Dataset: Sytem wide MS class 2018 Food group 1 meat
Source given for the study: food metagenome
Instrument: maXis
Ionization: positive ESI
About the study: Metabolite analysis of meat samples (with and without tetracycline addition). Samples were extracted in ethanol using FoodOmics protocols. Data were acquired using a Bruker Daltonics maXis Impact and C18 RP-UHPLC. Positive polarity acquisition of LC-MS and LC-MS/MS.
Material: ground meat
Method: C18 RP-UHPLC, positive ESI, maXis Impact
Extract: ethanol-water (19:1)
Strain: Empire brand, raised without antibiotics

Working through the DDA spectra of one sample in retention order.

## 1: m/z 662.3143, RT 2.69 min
110.0714, 0.38 (C5H8N3+)
239.1140, 0.46 (C10H15N4O3+)
249.0988, 0.19 (C11H13N4O3+)
267.1087, 1.00
268.1135, 0.14
306.1191, 0.13
368.1570, 0.32 (C15H22N5O6+)
463.2271, 0.13
481.2393, 0.14 (C21H33N6O7+)
662.3170, 0.66 (precursor)
C30H44N7O10+; most likely C30H43N7O10 as [M+H]+. No structure assigned. Likely class: Polypeptides. Estimated probability 0.99.
Ranked candidates for C30H43N7O10 [M+H]+: CC(C)CC(NC(=O)C(NC(=O)C(CCC(=O)O)NC(=O)C(N)Cc1cnc[nH]1)C(C)O)C(=O)NC(Cc1ccc(O)cc1)C(=O)O (in silico), p=0.15 | none of these, p=0.85

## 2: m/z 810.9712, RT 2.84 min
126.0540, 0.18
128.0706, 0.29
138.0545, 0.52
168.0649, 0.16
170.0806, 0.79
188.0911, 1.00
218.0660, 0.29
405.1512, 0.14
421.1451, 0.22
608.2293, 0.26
No annotation.

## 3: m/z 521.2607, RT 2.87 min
70.0653, 0.09 (C4H8N+)
136.0749, 0.61 (C8H10NO+)
148.0597, 0.07 (C5H10NO4+)
183.1488, 1.00 (C10H19N2O+)
184.1525, 0.11
211.1434, 0.34 (C11H19N2O2+)
249.1603, 0.11 (C14H21N2O2+)
311.1237, 0.41 (C14H19N2O6+)
312.1258, 0.07
521.2590, 0.14 (precursor)
C25H37N4O8+; most likely C25H36N4O8 as [M+H]+. No structure assigned. Likely class: Polypeptides. Estimated probability 1.00.
Ranked candidates for C25H36N4O8 [M+H]+: CCC(C)C(NC(=O)C1CCCN1)C(=O)NC(Cc1ccc(O)cc1)C(=O)NC(CCC(=O)O)C(=O)O (in silico), p=0.15 | CC(C)CC(NC(=O)C1CCCN1)C(=O)NC(Cc1ccc(O)cc1)C(=O)NC(CCC(=O)O)C(=O)O (in silico), p=0.09 | none of these, p=0.76

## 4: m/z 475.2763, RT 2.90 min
86.0968, 0.48 (C5H12N+)
148.0600, 0.57 (C5H10NO4+)
187.1429, 0.15 (C9H19N2O2+)
199.1796, 0.66 (C11H23N2O+)
215.1376, 0.16 (C10H19N2O3+)
227.1751, 0.36 (C12H23N2O2+)
231.0971, 0.21 (C9H15N2O5+)
249.1078, 1.00 (C9H17N2O6+)
250.1089, 0.15
344.1805, 0.24 (C15H26N3O6+)
C21H39N4O8+; most likely C21H38N4O8 as [M+H]+. No structure assigned. Estimated probability 0.94.
Ranked candidates for C21H38N4O8 [M+H]+: CCC(C)C(N)C(=O)NC(CC(C)C)C(=O)NC(C(=O)NC(CCC(=O)O)C(=O)O)C(C)O, p=0.14 | CCC(C)C(N)C(=O)NC(C(=O)NC(C(=O)NC(CCC(=O)O)C(=O)O)C(C)O)C(C)CC (in silico), p=0.08 | CCC(C)C(NC(=O)C(N)CC(C)C)C(=O)NC(C(=O)NC(CCC(=O)O)C(=O)O)C(C)O (in silico), p=0.03 | none of these, p=0.75

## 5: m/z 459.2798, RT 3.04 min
72.0828, 0.23
86.0967, 0.37 (C5H12N+)
129.1013, 0.28 (C6H13N2O+)
136.0754, 0.17 (C8H10NO+)
148.0594, 0.26 (C5H10NO4+)
171.1491, 1.00 (C9H19N2O+)
172.1526, 0.13
185.1641, 0.35 (C10H21N2O+)
199.1420, 0.43
261.1445, 0.63 (C11H21N2O5+)
C21H39N4O7+; most likely C21H38N4O7 as [M+H]+. No structure assigned. Likely class: Polypeptides. Estimated probability 0.94.
Ranked candidates for C21H38N4O7 [M+H]+: CCC(C)C(NC(=O)C(NC(=O)C(N)C(C)C)C(C)C)C(=O)NC(CCC(=O)O)C(=O)O, p=0.14 | CC(C)CC(NC(=O)C(NC(=O)C(N)C(C)C)C(C)C)C(=O)NC(CCC(=O)O)C(=O)O (in silico), p=0.04 | none of these, p=0.82

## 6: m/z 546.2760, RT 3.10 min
86.0965, 0.41 (C5H12N+)
183.1124, 0.06 (C9H15N2O2+)
201.1232, 0.57 (C9H17N2O3+)
202.1262, 0.06
203.1395, 0.13 (C9H19N2O3+)
229.1175, 0.41 (C10H17N2O4+)
231.0611, 0.13 (C8H11N2O6+)
344.1449, 1.00 (C14H22N3O7+)
345.1479, 0.20
429.2361, 0.10
C23H40N5O10+; most likely C23H39N5O10 as [M+H]+. No structure assigned. Likely class: Polypeptides. Estimated probability 0.99.

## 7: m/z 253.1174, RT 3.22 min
147.0908, 1.00 (C9H11N2+)
148.0964, 0.15
161.1066, 0.69 (C10H13N2+)
162.1117, 0.10
175.0857, 0.17 (C10H11N2O+)
189.1015, 0.11 (C11H13N2O+)
193.0964, 0.12 (C10H13N2O2+)
207.1120, 0.60 (C11H15N2O2+)
217.0964, 0.09 (C12H13N2O2+)
235.1069, 0.79 (C12H15N2O3+)
C12H17N2O4+; most likely C12H16N2O4 as [M+H]+. No structure assigned. Likely class: Diazines. Estimated probability 1.00.
Ranked candidates for C12H16N2O4 [M+H]+: 3-ethyl-2,5-pyrazinedipropanoic acid, CCc1nc(CCC(=O)O)cnc1CCC(=O)O, p=0.43 | Cc1nc(CCC(=O)O)c(C)nc1CCC(=O)O, p=0.11 | O=C(O)CCCc1cnc(CCCC(=O)O)cn1 (in silico), p=0.03 | none of these, p=0.43

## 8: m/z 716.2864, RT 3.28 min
120.0806, 0.24 (C8H10N+)
136.0750, 0.63 (C8H10NO+)
193.0968, 0.16 (C10H13N2O2+)
216.0967, 0.54 (C8H14N3O4+)
244.0920, 1.00 (C9H14N3O5+)
269.1118, 0.21 (C12H17N2O5+)
362.1335, 0.16
391.1596, 0.42
448.1809, 0.28
473.2020, 0.20
C32H42N7O12+; most likely C32H41N7O12 as [M+H]+. No structure assigned. Estimated probability 0.92.
Ranked candidates for C32H41N7O12 [M+H]+: NC(=O)CC(N)C(=O)NC(CCC(=O)O)C(=O)NC(Cc1ccccc1)C(=O)NCC(=O)NC(Cc1ccc(O)cc1)C(=O)NC(CO)C(=O)O (in silico), p=0.20 | none of these, p=0.80

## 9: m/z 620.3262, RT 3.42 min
136.0747, 0.28 (C8H10NO+)
169.1324, 0.42
183.1478, 0.72
197.1271, 1.00
211.1428, 0.51
310.2106, 0.37 (C16H28N3O3+)
311.1222, 0.73
374.2063, 0.25 (C20H28N3O4+)
521.2578, 0.58 (C25H37N4O8+)
620.3267, 0.77 (precursor)
C30H46N5O9+; most likely C30H45N5O9 as [M+H]+. No structure assigned. Likely class: Polypeptides. Estimated probability 0.99.
Ranked candidates for C30H45N5O9 [M+H]+: CC(C)CC(NC(=O)C1CCCN1C(=O)C(N)C(C)C)C(=O)NC(Cc1ccc(O)cc1)C(=O)NC(CCC(=O)O)C(=O)O (in silico), p=0.09 | CCC(C)C(NC(=O)C1CCCN1C(=O)C(N)C(C)C)C(=O)NC(Cc1ccc(O)cc1)C(=O)NC(CCC(=O)O)C(=O)O (in silico), p=0.06 | none of these, p=0.85

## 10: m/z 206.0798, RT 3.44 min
115.0532, 0.14 (C9H7+)
117.0567, 0.13 (C8H7N+•)
118.0642, 0.53 (C8H8N+ (piece *c1c[nH]c2ccccc12))
130.0640, 1.00 (C9H8N+ indolylmethyl (quinolinium))
131.0699, 0.17
132.0798, 0.20 (C9H10N+ (piece *Cc1c[nH]c2ccccc12))
142.0636, 0.17
143.0714, 0.21
146.0585, 0.17
170.0587, 0.22
Level 2: Indolelactic acid | C11H11NO3 | [M+H]+ | O=C(O)C(O)Cc1c[nH]c2ccccc12 Stereochemistry is not determined. (Organoheterocyclic compounds / Indoles and derivatives)

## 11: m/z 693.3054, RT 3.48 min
136.0746, 0.19 (C8H10NO+)
185.0918, 0.05 (C8H13N2O3+)
213.0852, 0.16
265.1174, 0.28 (C13H17N2O4+)
288.1175, 1.00
289.1209, 0.13
293.1109, 0.50
294.1135, 0.07
401.2004, 0.18
406.1931, 0.07
C31H45N6O12+; most likely C31H44N6O12 as [M+H]+. No structure assigned. Likely class: Polypeptides. Estimated probability 0.96.

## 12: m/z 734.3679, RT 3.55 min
136.0746, 0.14 (C8H10NO+)
183.1476, 0.59
186.1223, 0.28
211.1425, 0.52
214.1171, 0.19
311.1218, 0.59
311.1697, 0.15
374.2059, 0.19 (C20H28N3O4+)
521.2575, 1.00
522.2617, 0.28
C34H52N7O11+; most likely C34H51N7O11 as [M+H]+. No structure assigned. Estimated probability 0.97.

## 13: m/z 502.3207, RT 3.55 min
86.0962, 0.25 (C5H12N+)
185.1641, 0.63 (C10H21N2O+)
187.1422, 1.00
212.1019, 0.17 (C9H14N3O3+)
213.1585, 0.35 (C11H21N2O2+)
215.1371, 0.31
230.1120, 0.22 (C9H16N3O4+)
258.1055, 0.19 (C5H16N5O7+)
296.1935, 0.23 (C10H26N5O5+)
314.2045, 0.23 (C10H28N5O6+)
C23H44N5O7+; most likely C23H43N5O7 as [M+H]+. No structure assigned. Estimated probability 0.95.

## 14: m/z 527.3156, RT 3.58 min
86.0960, 0.08 (C5H12N+)
129.1014, 0.07 (C6H13N2O+)
141.1009, 0.07
155.1167, 0.09
183.1120, 0.12 (C9H15N2O2+)
187.1064, 0.39
200.1380, 1.00
201.1399, 0.12
228.1322, 0.45 (C8H16N6O2+•)
341.2175, 0.07 (C16H29N4O4+)
C24H43N6O7+; most likely C24H42N6O7 as [M+H]+. No structure assigned. Likely class: Polypeptides. Estimated probability 0.94.

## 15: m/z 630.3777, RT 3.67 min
183.1114, 0.37
187.1422, 0.27
200.1377, 1.00
210.1223, 0.27
215.1370, 0.32
228.1323, 0.85 (C8H16N6O2+•)
341.2151, 0.31
424.2527, 0.32
425.2393, 0.25 (C20H33N4O6+)
442.2627, 0.25
C28H52N7O9+; most likely C28H51N7O9 as [M+H]+. No structure assigned. Likely class: Carboxylic acids and derivatives. Estimated probability 0.92.

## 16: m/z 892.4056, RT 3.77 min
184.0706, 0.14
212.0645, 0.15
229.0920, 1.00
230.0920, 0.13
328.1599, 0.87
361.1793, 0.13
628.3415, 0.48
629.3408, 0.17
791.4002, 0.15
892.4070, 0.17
No confident match or formula.

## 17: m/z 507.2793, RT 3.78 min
86.0965, 0.15 (C5H12N+)
120.0801, 1.00 (C8H10N+)
121.0826, 0.10
148.0596, 0.19 (C5H10NO4+)
185.1644, 0.08 (C10H21N2O+)
219.1481, 0.86 (C13H19N2O+)
220.1510, 0.15
247.1436, 0.35 (C14H19N2O2+)
261.1429, 0.51 (C11H21N2O5+)
262.1466, 0.06
C25H39N4O7+; most likely C25H38N4O7 as [M+H]+. No structure assigned. Likely class: Polypeptides. Estimated probability 0.99.
Ranked candidates for C25H38N4O7 [M+H]+: CC(C)CC(NC(=O)C(NC(=O)C(N)Cc1ccccc1)C(C)C)C(=O)NC(CCC(=O)O)C(=O)O (in silico), p=0.18 | CCC(C)C(NC(=O)C(NC(=O)C(N)Cc1ccccc1)C(C)C)C(=O)NC(CCC(=O)O)C(=O)O (in silico), p=0.03 | none of these, p=0.79

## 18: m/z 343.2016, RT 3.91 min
208.1396, 0.05
225.1374, 0.45 (C15H17N2+)
226.1437, 0.27 (C12H20NO3+)
227.1470, 0.05
279.1846, 0.21 (C19H23N2+)
307.1778, 0.08
325.1902, 1.00 (C20H25N2O2+)
326.1915, 0.18
327.1924, 0.05
343.2011, 0.37 (precursor)
C20H27N2O3+; most likely C20H26N2O3 as [M+H]+. No structure assigned. Estimated probability 0.85.

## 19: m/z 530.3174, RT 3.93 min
86.0964, 0.63 (C5H12N+)
189.1228, 0.24 (C8H17N2O3+)
199.1799, 0.16 (C11H23N2O+)
201.1228, 0.62 (C9H17N2O3+)
202.1265, 0.06
227.1749, 0.10 (C12H23N2O2+)
229.1175, 1.00 (C10H17N2O4+)
230.1204, 0.13
342.2012, 0.36 (C16H28N3O5+)
343.2059, 0.06
C24H44N5O8+; most likely C24H43N5O8 as [M+H]+. No structure assigned. Likely class: Polypeptides. Estimated probability 0.94.

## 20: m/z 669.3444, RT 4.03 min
185.0915, 0.09 (C8H13N2O3+)
213.0864, 0.26 (C9H13N2O4+)
229.1543, 0.48 (C11H21N2O3+)
230.1572, 0.07
310.1026, 0.09 (C13H16N3O6+)
328.1127, 1.00
329.1161, 0.15
413.2033, 0.13
441.1986, 0.24 (C19H29N4O8+)
669.3467, 0.06 (precursor)
C30H49N6O11+; most likely C30H48N6O11 as [M+H]+. No structure assigned. Estimated probability 0.94.

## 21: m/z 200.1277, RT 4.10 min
84.0451, 0.05 (C4H6NO+)
95.0853, 0.11 (C7H11+)
96.0811, 0.20 (C6H10N+)
110.0609, 0.06 (C6H8NO+)
112.1112, 0.65 (C7H14N+)
136.1113, 0.50 (C9H14N+)
154.1217, 1.00 (C9H16NO+)
155.1256, 0.07
158.1171, 0.09 (C8H16NO2+)
200.1256, 0.07 (precursor)
C10H18NO3+; most likely C10H17NO3 as [M+H]+. No structure assigned. Likely class: Carboxylic acids and derivatives. Estimated probability 0.73.
Ranked candidates for C10H17NO3 [M+H]+: 3-methyl-2-[[(Z)-4-oxopent-2-en-2-yl]amino]butanoic acid, CC(=O)C=C(C)NC(C(=O)O)C(C)C, p=0.45 | none of these, p=0.55

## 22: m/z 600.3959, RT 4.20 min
86.0963, 0.22 (C5H12N+)
148.0606, 0.05
199.1799, 0.80 (C11H23N2O+)
200.1828, 0.11
227.1749, 1.00 (C12H23N2O2+)
228.1779, 0.12
261.1443, 0.26 (C11H21N2O5+)
340.2590, 0.30 (C18H34N3O3+)
341.2627, 0.05
374.2282, 0.08 (C17H32N3O6+)
C29H54N5O8+; most likely C29H53N5O8 as [M+H]+. No structure assigned. Estimated probability 0.97.

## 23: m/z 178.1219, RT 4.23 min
79.0550, 0.12 (C6H7+)
103.0537, 0.21 (C8H7+)
105.0441, 0.05
105.0696, 1.00 (C8H9+)
106.0713, 0.12
Ion formula C11H16NO+; adduct and structure open. Likely class: Benzene and substituted derivatives. Estimated probability 1.00.

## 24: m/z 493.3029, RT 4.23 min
86.0964, 0.52 (C5H12N+)
120.0801, 0.16 (C8H10N+)
142.1224, 0.12 (C8H16NO+)
166.0846, 0.08
187.1429, 1.00 (C9H19N2O2+)
188.1462, 0.12
197.1285, 0.41 (C10H17N2O2+)
215.1396, 0.30 (C10H19N2O3+)
279.1703, 0.18 (C15H23N2O3+)
310.2084, 0.10
C25H41N4O6+; most likely C25H40N4O6 as [M+H]+. No structure assigned. Estimated probability 0.98.

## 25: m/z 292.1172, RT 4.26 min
91.0548, 0.30 (C7H7+)
116.0489, 1.00 (C8H6N+)
117.0558, 0.09
118.0651, 0.10 (C8H8N+)
174.0905, 0.06 (C11H12NO+)
184.0755, 0.09 (C12H10NO+)
186.0909, 0.70 (C12H12NO+)
200.1062, 0.25 (C13H14NO+)
228.1005, 0.34 (C14H14NO2+)
246.1126, 0.11 (C14H16NO3+)
C15H18NO5+; most likely C15H17NO5 as [M+H]+. No structure assigned. Estimated probability 0.92.

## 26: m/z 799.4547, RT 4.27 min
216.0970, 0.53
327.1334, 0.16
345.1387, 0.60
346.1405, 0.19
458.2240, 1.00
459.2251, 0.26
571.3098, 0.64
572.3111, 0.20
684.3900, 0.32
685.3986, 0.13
Not annotated.

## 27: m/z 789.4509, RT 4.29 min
120.0803, 0.29 (C8H10N+)
280.1648, 0.41 (C14H22N3O3+)
298.1757, 0.60
397.2438, 0.35
472.2758, 1.00 (C21H38N5O7+)
473.2789, 0.28
597.3351, 0.25
615.3495, 0.25
619.3415, 0.29
789.4501, 0.27 (precursor)
C38H61N8O10+; most likely C38H60N8O10 as [M+H]+. No structure assigned. Likely class: Polypeptides. Estimated probability 0.96.

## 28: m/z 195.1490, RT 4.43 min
107.0494, 0.09 (C7H7O+)
109.0766, 0.04 (C6H9N2+)
125.1045, 0.06
135.0435, 0.14
137.0708, 1.00 (C7H9N2O+)
138.0739, 0.13
152.0937, 0.52 (C8H12N2O+•)
153.1015, 0.71 (C8H13N2O+)
154.1046, 0.06
195.1490, 0.23 (precursor)
Ion formula C11H19N2O+; adduct and structure open. Estimated probability 1.00.

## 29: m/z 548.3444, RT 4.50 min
86.0966, 0.85 (C5H12N+)
129.1020, 0.49 (C6H13N2O+)
157.0971, 0.50 (C7H13N2O2+)
166.0854, 0.16 (C9H12NO2+)
199.1803, 0.35 (C11H23N2O+)
225.1593, 0.13 (C12H21N2O2+)
227.1759, 0.22 (C12H23N2O2+)
270.1807, 1.00 (C13H24N3O3+)
271.1847, 0.17
279.1696, 0.44 (C15H23N2O3+)
C28H46N5O6+; most likely C28H45N5O6 as [M+H]+. No structure assigned. Estimated probability 1.00.

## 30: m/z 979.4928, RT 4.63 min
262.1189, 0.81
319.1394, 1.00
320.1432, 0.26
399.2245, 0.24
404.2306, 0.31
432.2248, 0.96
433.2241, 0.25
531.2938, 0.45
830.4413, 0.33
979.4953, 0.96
Unassigned.

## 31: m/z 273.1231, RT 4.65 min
145.0770, 0.04
167.0732, 0.06
171.0911, 0.08 (C11H11N2+)
182.0968, 0.13 (C13H12N+)
199.0863, 0.18 (C12H11N2O+)
199.1227, 0.08 (C13H15N2+)
210.0905, 0.31 (C14H12NO+)
211.0945, 0.06
227.1175, 1.00 (C14H15N2O+)
228.1204, 0.12
Ion formula C15H17N2O3+; adduct and structure open. Estimated probability 1.00.

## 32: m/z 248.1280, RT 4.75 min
103.0540, 0.29 (C8H7+)
107.0500, 0.15
110.0593, 0.21 (C6H8NO+)
120.0799, 0.14 (C8H10N+)
143.0850, 0.20 (C11H11+)
144.0813, 0.21 (C10H10N+)
160.1120, 1.00 (C11H14N+)
184.1120, 0.32 (C13H14N+)
202.1226, 0.57 (C13H16NO+)
206.1186, 0.15 (C12H16NO2+)
C14H18NO3+; most likely C14H17NO3 as [M+H]+. No structure assigned. Likely class: Carboxylic acids and derivatives. Estimated probability 0.95.
Ranked candidates for C14H17NO3 [M+H]+: 2-(4-oxopent-2-en-2-ylamino)-3-phenylpropanoic acid, CC(=O)C=C(C)NC(Cc1ccccc1)C(=O)O, p=0.44 | none of these, p=0.56

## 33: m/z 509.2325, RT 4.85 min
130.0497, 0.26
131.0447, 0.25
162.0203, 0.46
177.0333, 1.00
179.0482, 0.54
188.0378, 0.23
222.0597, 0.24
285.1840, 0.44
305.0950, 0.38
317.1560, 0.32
Unknown.

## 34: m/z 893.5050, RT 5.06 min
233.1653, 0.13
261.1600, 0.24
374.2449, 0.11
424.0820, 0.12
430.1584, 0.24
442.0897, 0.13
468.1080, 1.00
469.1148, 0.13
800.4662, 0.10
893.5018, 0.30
Unknown.

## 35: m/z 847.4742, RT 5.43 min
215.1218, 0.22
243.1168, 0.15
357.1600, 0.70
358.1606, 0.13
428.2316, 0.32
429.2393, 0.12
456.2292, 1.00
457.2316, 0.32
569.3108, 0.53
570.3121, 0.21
No annotation.

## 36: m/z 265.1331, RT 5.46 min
104.0490, 0.12 (C7H6N+)
115.0536, 0.15 (C9H7+)
145.0759, 0.14 (C9H9N2+)
173.0720, 0.19
174.0781, 0.48 (C10H10N2O+•)
202.0782, 0.17 (C16H10+•)
203.0844, 0.36 (C16H11+)
220.1122, 1.00 (C16H14N+)
221.1135, 0.12
248.1054, 0.34 (C17H14NO+)
C17H17N2O+; most likely C17H16N2O as [M+H]+. No structure assigned. Estimated probability 0.97.

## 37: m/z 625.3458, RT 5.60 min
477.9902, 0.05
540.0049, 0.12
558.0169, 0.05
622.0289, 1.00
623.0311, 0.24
Not annotated.

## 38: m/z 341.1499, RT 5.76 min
105.0700, 0.33 (C8H9+)
137.0229, 1.00 (C7H5O3+)
138.0267, 0.06
148.1116, 0.19 (C10H14N+)
192.0651, 0.13 (C10H10NO3+)
205.1317, 0.11
341.1497, 0.22 (precursor)
C19H21N2O4+; most likely C19H20N2O4 as [M+H]+. No structure assigned. Likely class: Carboxylic acids and derivatives. Estimated probability 0.95.
